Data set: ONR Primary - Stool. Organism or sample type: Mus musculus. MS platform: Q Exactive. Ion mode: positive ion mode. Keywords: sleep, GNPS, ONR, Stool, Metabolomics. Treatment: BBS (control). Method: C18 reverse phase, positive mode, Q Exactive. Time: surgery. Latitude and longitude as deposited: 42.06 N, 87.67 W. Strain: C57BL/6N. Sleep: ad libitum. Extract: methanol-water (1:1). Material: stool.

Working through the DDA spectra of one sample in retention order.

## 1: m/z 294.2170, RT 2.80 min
206.1176 100 C12H16NO2+
72.0811 57 C4H10N+
294.2180 28 precursor
277.1905 27 C16H25N2O2+
107.0491 15
223.1446 9 C12H19N2O2+
207.1213 7
136.0617 5
149.0601 5 C9H9O2+
84.0812 3
-> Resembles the [M+H]+ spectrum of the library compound (NCCCCNCCCNC(=O)C=Cc1ccccc1, m/z 276.2070); the precursor differs by +H2O. 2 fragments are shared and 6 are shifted. That gives C16H28N3O2+. Reads as water added: a hydrated form, or a less dehydrated ion of the same compound. The formula is firmer than the structure.

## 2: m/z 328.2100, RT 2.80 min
328.2119 100 precursor
100.0757 23 C5H10NO+
101.0598 20 C5H9O2+
284.1848 14 C15H26NO4+
310.2015 10 C17H28NO4+
149.0961 10 C10H13O+
292.1907 10 C17H26NO3+
210.1492 10 C12H20NO2+
98.0602 10 C5H8NO+
97.0648 9 C6H9O+
81.0700 9 C6H9+
55.0548 8 C4H7+
116.0708 7 C5H10NO2+
211.1335 7 C12H19O3+
123.0796 6 C8H11O+
118.0861 6 C5H12NO2+
93.0698 6 C7H9+
83.0492 5 C5H7O+
-> The ion is C17H30NO5+.

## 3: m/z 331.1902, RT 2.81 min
331.1904 100 precursor
313.1794 34 C20H25O3+
267.1741 26 C19H23O+
249.1637 22 C19H21+
285.1842 18 C19H25O2+
295.1685 16 C20H23O2+
225.1637 15 C17H21+
271.1685 12 C18H23O2+
105.0698 9 C8H9+
145.1012 8 C11H13+
147.1167 8 C11H15+
93.0699 8 C7H9+
159.0805 7 C11H11O+
107.0855 7 C8H11+
173.0963 7 C12H13O+
175.1116 7 C12H15O+
157.1015 6 C12H13+
253.1587 6 C18H21O+
-> The ion is C20H27O4+.

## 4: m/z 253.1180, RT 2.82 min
235.1077 100 C12H15N2O3+
131.0702 48 C6H11O3+
207.1134 11 C11H15N2O2+
152.1070 9 C9H14NO+
217.0977 9 C12H13N2O2+
112.0759 7 C6H10NO+
161.1073 6 C10H13N2+
236.1106 6
234.1490 6
99.0440 5 C5H7O2+
124.0755 4
194.0270 3
132.0738 3
103.0388 3
193.0972 3
134.0967 3
147.0918 2
83.0493 2
-> C12H17N2O4+; most likely C12H16N2O4 as [M+H]+. No structure assigned.
Structure candidates for C12H16N2O4 [M+H]+, most likely first: 3-ethyl-2,5-pyrazinedipropanoic acid, CCc1nc(CCC(=O)O)cnc1CCC(=O)O 44% | Cc1nc(CCC(=O)O)c(C)nc1CCC(=O)O 7% | O=C(O)CCCc1cnc(CCCC(=O)O)cn1 (in silico) 4% | not listed 45%

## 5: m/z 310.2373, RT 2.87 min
310.2369 100 precursor
84.0808 17
81.0701 17 C6H9+
109.0649 13 C7H9O+
93.0699 12 C7H9+
105.0698 11 C8H9+
121.1014 7 C9H13+
152.0564 6
265.0862 6
70.0656 6
293.1878 5
69.0704 5 C5H9+
107.0492 5 C7H7O+
133.1014 5 C10H13+
107.0858 4 C8H11+
95.0858 4 C7H11+
55.0546 4 C4H7+
247.0388 4
-> The ion is C18H32NO3+.

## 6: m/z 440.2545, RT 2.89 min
206.1176 100 C12H16NO2+
147.0441 83 C9H7O2+
294.2171 50 C16H28N3O2+
440.2543 50 precursor
72.0811 36 C4H10N+
277.1905 20 C16H25N2O2+
223.1440 13 C12H19N2O2+
107.0490 9
218.1178 7
205.1334 6 C12H17N2O+
423.2274 5 C25H31N2O4+
295.2207 5
207.1213 5
276.2053 4
119.0490 4 C8H7O+
204.1024 4 C12H14NO2+
148.0472 3
84.0807 3
-> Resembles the [M+H]+ spectrum of Dicoumaroyl Spermidine (O=C(C=Cc1ccc(O)cc1)NCCCCNCCCNC(=O)C=Cc1ccc(O)cc1, m/z 438.2387); the precursor differs by +H2. 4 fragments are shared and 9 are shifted. So [M+H]+ of C25H33N3O4. Most simply two more hydrogens (a reduced form), position undetermined. The formula is firmer than the structure.

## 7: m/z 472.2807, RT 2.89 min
472.2812 100 precursor
206.1176 99 C12H16NO2+
72.0811 79 C4H10N+
236.1281 73 C13H18NO3+
137.0597 24 C8H9O2+
235.1440 23 C13H19N2O2+
107.0490 19 C7H7O+
205.1340 15 C12H17N2O+
84.0808 14 C5H10N+
455.2523 11
149.0597 10 C9H9O2+
112.1123 6 C7H14N+
250.1434 6 C14H20NO3+
207.1210 5
306.2171 5 C17H28N3O2+
70.0654 5 C4H8N+
220.1334 4 C13H18NO2+
130.0857 4 C6H12NO2+
-> C26H38N3O5+; most likely C26H37N3O5 as [M+H]+. No structure assigned. Likely class: Phenols.
Structure candidates for C26H37N3O5 [M+H]+, most likely first: COc1cc(CCC(=O)NCCCN(CCCCN)C(=O)CCc2ccc(O)cc2)ccc1O (in silico) 12% | COc1cc(CCC(=O)N(CCCCN)CCCNC(=O)CCc2ccc(O)cc2)ccc1O (in silico) 5% | not listed 83%

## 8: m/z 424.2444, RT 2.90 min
118.0862 100 C5H12NO2+
231.1708 44 C11H23N2O3+
100.0758 31 C5H10NO+
84.0807 14 C5H10N+
128.0708 9 C6H10NO2+
259.1647 8 C12H23N2O4+
86.0963 8 C5H12N+
70.0654 8 C4H8N+
145.0974 5 C6H13N2O2+
82.0654 5 C5H8N+
159.0923 5 C10H11N2+
195.1161 5 C15H15+
123.0559 5 C6H7N2O+
123.0804 4 C8H11O+
110.0717 4 C5H8N3+
278.1622 4
70.9200 4
-> C21H34N3O6+; most likely C21H33N3O6 as [M+H]+. No structure assigned. Likely class: Carboxylic acids and derivatives.

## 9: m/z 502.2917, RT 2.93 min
236.1281 100 C13H18NO3+
502.2917 54 precursor
72.0811 33 C4H10N+
137.0596 30 C8H9O2+
235.1440 13 C13H19N2O2+
179.0698 13 C10H11O3+
250.1432 7 C14H20NO3+
306.2169 5 C17H28N3O2+
307.2007 5 C17H27N2O3+
324.2276 5 C17H30N3O3+
112.1122 4 C7H14N+
100.0757 4 C5H10NO+
84.0810 4
237.1324 3
485.2662 3
70.0656 3
-> C27H40N3O6+; most likely C27H39N3O6 as [M+H]+. No structure assigned. Likely class: Phenols.
Structure candidates for C27H39N3O6 [M+H]+, most likely first: COc1cc(CCC(=O)NCCCCNCCCNC(=O)CCc2ccc(O)c(OC)c2)ccc1O (in silico) 16% | COc1ccc(CCC(=O)NCCCCNCCCNC(=O)CCc2ccc(OC)c(O)c2)cc1O (in silico) 3% | not listed 81%

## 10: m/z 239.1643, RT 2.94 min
179.1066 100 C11H15O2+
123.0801 63 C8H11O+
193.1584 51 C13H21O+
175.1487 47 C13H19+
69.0340 38 C4H5O+
221.1546 28 C14H21O2+
119.0858 26 C9H11+
81.0703 25 C6H9+
95.0857 12 C7H11+
135.1171 12 C10H15+
203.1435 12 C14H19O+
109.1011 10 C8H13+
133.1020 10 C10H13+
91.0540 10 C7H7+
69.0702 10 C5H9+
121.1012 10 C9H13+
183.1182 9
167.0702 9 C9H11O3+
-> C14H23O3+; most likely C14H22O3 as [M+H]+. No structure assigned.

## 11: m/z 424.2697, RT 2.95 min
424.2707 100 precursor
94.0650 20 C6H8N+
328.2271 13 C21H30NO2+
310.2164 11 C21H28NO+
91.0544 11 C7H7+
105.0700 11 C8H9+
406.2580 9 C23H36NO5+
346.2393 9 C21H32NO3+
208.1697 8 C13H22NO+
84.0812 5 C5H10N+
116.0709 5 C5H10NO2+
82.0653 5 C5H8N+
226.1798 4 C13H24NO2+
70.0656 4 C4H8N+
121.0650 4 C8H9O+
194.1537 4 C12H20NO+
117.0702 4 C9H9+
86.0964 3 C5H12N+
-> The ion is C23H38NO6+.

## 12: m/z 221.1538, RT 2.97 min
161.1325 100 C12H17+
221.1534 38 precursor
119.0855 37 C9H11+
203.1432 33 C14H19O+
175.1481 31 C13H19+
133.1012 27 C10H13+
105.0699 25 C8H9+
121.1012 24 C9H13+
159.1171 22 C12H15+
107.0856 18 C8H11+
93.0700 17 C7H9+
185.1325 15 C14H17+
95.0856 14 C7H11+
147.1170 13 C11H15+
81.0700 10 C6H9+
71.0495 9
175.0279 8
157.1017 8 C12H13+
-> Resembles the [M+H-H2O]+ spectrum of Walleminone (C=C1CC(O)C(O)C(C)C(=O)CC2C1CC2(C)C, m/z 235.1693); the precursor differs by -CH2. 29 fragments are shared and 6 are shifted. Ion formula C14H21O2+. The link is tentative. May be an in-source fragment of 10.

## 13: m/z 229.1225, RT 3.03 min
229.1225 100 precursor
135.0440 98 C8H7O2+
149.0596 44 C9H9O2+
143.0854 29 C11H11+
105.0699 18 C8H9+
173.0597 18 C11H9O2+
187.0754 18 C12H11O2+
70.0653 18
91.0543 16 C7H7+
129.0696 14 C10H9+
183.1169 12 C14H15+
107.0854 12 C8H11+
157.1014 10 C12H13+
107.0492 9 C7H7O+
69.0702 8 C5H9+
93.0699 8 C7H9+
116.0708 8
155.0858 8 C12H11+
-> Formula only (level 4): ion C15H17O2+; adduct uncertain.

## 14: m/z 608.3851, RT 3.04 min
89.0597 100 C4H9O2+
133.0858 60 C6H13O3+
177.1122 16 C8H17O4+
87.0441 12 C4H7O2+
131.0700 4
-> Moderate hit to HO-PEG13-OH, OCCOCCOCCOCCOCCOCCOCCOCCOCCOCCOCCOCCOCCO; C26H54O14 as [M+NH4]+. The formula is firmer than the structure.

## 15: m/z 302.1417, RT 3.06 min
161.0961 100 C11H13O+
189.0909 96 C12H13O2+
207.1017 76 C12H15O3+
119.0856 59 C9H11+
147.0804 57 C10H11O+
225.1121 37 C12H17O4+
285.1151 36 C14H21O4S+
121.0647 36 C8H9O+
107.0492 28 C7H7O+
143.0856 27 C11H11+
84.0810 25
133.1012 23 C10H13+
179.1067 21 C11H15O2+
117.0697 18 C9H9+
180.1017 18 C10H14NO2+
129.0697 18 C10H9+
105.0699 17 C8H9+
171.0806 16 C12H11O+
-> The ion is C14H24NO4S+.

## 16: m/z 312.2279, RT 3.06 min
312.2277 100 precursor
110.0713 69 C5H8N3+
266.2223 32 C15H28N3O+
156.0768 24 C6H10N3O2+
95.0604 9 C5H7N2+
149.0596 6
112.0868 6 C5H10N3+
81.0699 5
125.0958 3
145.1012 3
69.0703 3
55.0547 3
295.2048 2
107.0850 2
294.1681 2
295.1723 2
70.0655 2
111.0742 2
-> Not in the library, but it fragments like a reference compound (CCCCCC(CC)NC(Cc1cnc[nH]1)C(=O)O) offset by +44.0262 = +C2H4O. (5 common, 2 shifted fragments) Formula C16H29N3O3, [M+H]+. The formula is firmer than the structure.

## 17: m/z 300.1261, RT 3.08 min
145.0648 100 C10H9O+
159.0805 98 C11H11O+
117.0699 76 C9H9+
131.0856 75 C10H11+
283.0997 66 C14H19O4S+
187.0753 58 C12H11O2+
223.0965 39 C12H15O4+
91.0542 29 C7H7+
173.1287 26
111.0440 25 C6H7O2+
205.0859 24 C12H13O3+
177.0909 19 C11H13O2+
133.1011 18 C10H13+
86.0967 17
127.0212 17 C6H7OS+
253.1949 16
67.0545 16 C5H7+
209.0635 16 C11H13O2S+
-> The ion is C14H22NO4S+.

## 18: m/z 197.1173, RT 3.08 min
71.0131 100 C3H3O2+
91.0543 75 C7H7+
153.0913 51 C9H13O2+
127.1116 35 C8H15O+
67.0546 32 C5H7+
109.1012 30 C8H13+
107.0856 29 C8H11+
133.1013 24 C10H13+
79.0544 24 C6H7+
124.0755 22
125.0963 20 C8H13O+
81.0701 20 C6H9+
169.1021 19
93.0700 18 C7H9+
136.0753 11
70.0656 10
105.0697 10 C8H9+
108.0809 10
-> Precursor ion composition C11H17O3+; no structure assigned.

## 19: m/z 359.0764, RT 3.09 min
193.0131 100 C9H5O5+
148.0518 98 C9H8O2+•
195.0287 65 C9H7O5+
165.0183 45 C8H5O4+
147.0441 43 C9H7O2+
149.0598 41 C9H9O2+
359.0770 27 precursor
131.0492 26 C9H7O+
341.0657 19 C18H13O7+
130.0412 13 C9H6O+•
136.0520 10 C8H8O2+•
323.0543 10 C18H11O6+
119.0492 6 C8H7O+
329.0652 6 C17H13O7+
194.0190 5
135.0441 5 C8H7O2+
102.0464 5
70.0654 2
-> C18H15O8+; most likely C18H14O8 as [M+H]+. No structure assigned.
Structure candidates for C18H14O8 [M+H]+, most likely first: O=c1ccc2cc3c(c(O)c2o1)OC(CO)C(c1ccc(O)c(O)c1)O3 (in silico) 6% | O=c1ccc2cc(O)c3c(c2o1)OC(CO)C(c1ccc(O)c(O)c1)O3 (in silico) 6% | not listed 88%

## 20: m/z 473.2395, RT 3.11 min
473.2386 100 precursor
114.1026 72 C5H12N3+
72.0811 50 C4H10N+
297.1115 37 C18H17O4+
131.1292 33 C5H15N4+
255.1006 22 C14H13N3O2+•
84.0808 16 C5H10N+
97.0758 12 C5H9N2+
315.1224 11 C18H19O5+
60.0560 9
456.2108 4
414.1888 4
130.0861 4 C6H12NO2+
70.0654 4 C4H8N+
86.0966 3 C5H12N+
107.0488 3 C7H7O+
325.1077 3 C19H17O5+
331.1310 3
-> C24H33N4O6+; most likely C24H32N4O6 as [M+H]+. No structure assigned.

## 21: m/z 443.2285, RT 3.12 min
443.2281 100 precursor
114.1026 76 C5H12N3+
72.0810 48 C4H10N+
131.1290 36 C5H15N4+
225.0905 17 C15H13O2+
267.1014 11 C17H15O3+
60.0560 10
97.0759 10 C5H9N2+
107.0492 8 C7H7O+
425.2190 8 C23H29N4O4+
318.0974 5
260.1271 5
285.1117 5 C17H17O4+
384.1807 5 C22H26NO5+
303.1331 4 C16H19N2O4+
319.1773 4 C16H23N4O3+
84.0807 4 C5H10N+
295.0965 4 C18H15O4+
-> C23H31N4O5+; most likely C23H30N4O5 as [M+H]+. No structure assigned.

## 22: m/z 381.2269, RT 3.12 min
193.1222 100 C12H17O2+
363.2164 33 C21H31O5+
147.1167 32 C11H15+
105.0699 12 C8H9+
194.1255 8
91.0542 6 C7H7+
119.0856 5 C9H11+
364.2201 5
363.1773 4
84.0810 3
93.0699 3
67.0545 2
-> Tentative composition C21H33O6+. This ion alone may not settle the call.

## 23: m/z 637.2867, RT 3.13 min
311.1383 100 C18H19N2O3+
452.2178 86 C25H30N3O5+
166.0862 71 C9H12NO2+
164.0706 62 C9H10NO2+
313.1541 41 C18H21N2O3+
140.0705 33 C7H10NO2+
339.1337 28 C19H19N2O4+
337.1180 28 C19H17N2O4+
312.1450 25 C15H22NO6+
148.0755 19 C9H10NO+
478.1967 18 C26H28N3O6+
287.1384 16 C16H19N2O3+
307.1649 15 C16H23N2O4+
385.1396 14 C20H21N2O6+
338.1252 13 C19H18N2O4+•
297.1223 12 C17H17N2O3+
453.2212 11
313.1176 11 C17H17N2O4+
-> C33H41N4O9+; most likely C33H40N4O9 as [M+H]+. No structure assigned. Likely class: Tetrapyrroles and derivatives.
Structure candidates for C33H40N4O9 [M+H]+, most likely first: CC1=C(CCC(=O)O)C(=Cc2[nH]c(CC3NC(=O)C(C(O)CO)=C3C)c(C)c2CCC(=O)O)N=C1C=C1NC(=O)C(C)=C1CCO (in silico) 6% | Cc1c(C=O)[nH]c(Cc2[nH]c3c(c2C)C(=O)C(C(=O)O)C3c2[nH]c(CC3NC(=O)C(CO)C3C)c(C)c2CCC(=O)O)c1CCO (in silico) 5% | not listed 89%

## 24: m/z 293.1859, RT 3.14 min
168.1019 100 C9H14NO2+
108.0807 32 C7H10N+
150.0912 13 C9H12NO+
126.0912 6 C7H12NO+
293.1845 5 precursor
151.1116 5 C10H15O+
83.0856 5 C6H11+
275.1741 4
169.1051 4
55.0548 3
275.2008 2
-> The ion is C16H25N2O3+.

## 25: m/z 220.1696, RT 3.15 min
220.1697 100 precursor
173.1327 11 C13H17+
176.1430 9 C12H18N+
105.0698 7 C8H9+
119.0854 7 C9H11+
131.0851 6 C10H11+
159.1169 6 C12H15+
93.0698 6 C7H9+
95.0854 6 C7H11+
81.0700 6 C6H9+
145.1013 5 C11H13+
107.0849 4 C8H11+
79.0544 3 C6H7+
201.1270 3
121.0648 3 C8H9O+
175.1116 3 C12H15O+
91.0539 3 C7H7+
174.1355 3
-> C14H22NO+; most likely C14H21NO as [M+H]+. No structure assigned.

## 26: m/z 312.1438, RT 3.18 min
124.0756 100 C7H10NO+
166.0865 39 C9H12NO2+
84.0809 28 C5H10N+
267.1740 27
138.0909 26 C8H12NO+
294.1329 25 C15H20NO5+
248.0784 25
93.0702 24 C7H9+
125.0790 15
295.1698 14
81.0703 12 C6H9+
312.1464 12 precursor
95.0857 11 C7H11+
67.0546 10 C5H7+
270.0844 10
117.0702 9 C9H9+
91.0545 9 C7H7+
140.0696 9
-> The ion is C15H22NO6+.

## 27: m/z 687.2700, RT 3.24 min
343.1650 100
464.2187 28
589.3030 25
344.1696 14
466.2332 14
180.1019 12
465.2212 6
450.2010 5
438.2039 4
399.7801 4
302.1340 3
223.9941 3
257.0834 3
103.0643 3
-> Unassigned.

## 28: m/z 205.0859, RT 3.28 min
145.0648 100 C10H9O+
205.0859 36 precursor
187.0754 31 C12H11O2+
159.0806 21 C11H11O+
159.1171 7
145.1013 6
131.0855 4 C10H11+
146.0681 4
117.0699 3 C9H9+
105.0700 3 C8H9+
81.0703 3
175.0757 3 C11H11O2+
-> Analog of 7,8-dihydroxy-3,5,7-trimethyl-8H-isochromen-6-one (CC1=CC2=C(C)C(=O)C(C)(O)C(O)C2=CO1); mass difference -18.0106, -H2O. (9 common, 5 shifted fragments) Ion formula C12H13O3+. The link is tentative.

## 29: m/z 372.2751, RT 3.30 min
372.2751 100 precursor
156.1387 29 C9H18NO+
174.1491 27 C9H20NO2+
84.0813 15 C5H10N+
314.2338 5 C17H32NO4+
62.0607 5 C2H8NO+
354.2673 5
202.1444 4 C10H20NO3+
95.0859 4 C7H11+
102.0916 4 C5H12NO+
107.0860 3 C8H11+
230.7987 3
132.0660 3 C5H10NO3+
147.0451 3 C9H7O2+
70.0658 3 C4H8N+
91.9102 3
56.0500 3 C3H6N+
116.0714 3 C5H10NO2+
-> Level 4: C20H37NO5 | [M+H]+.
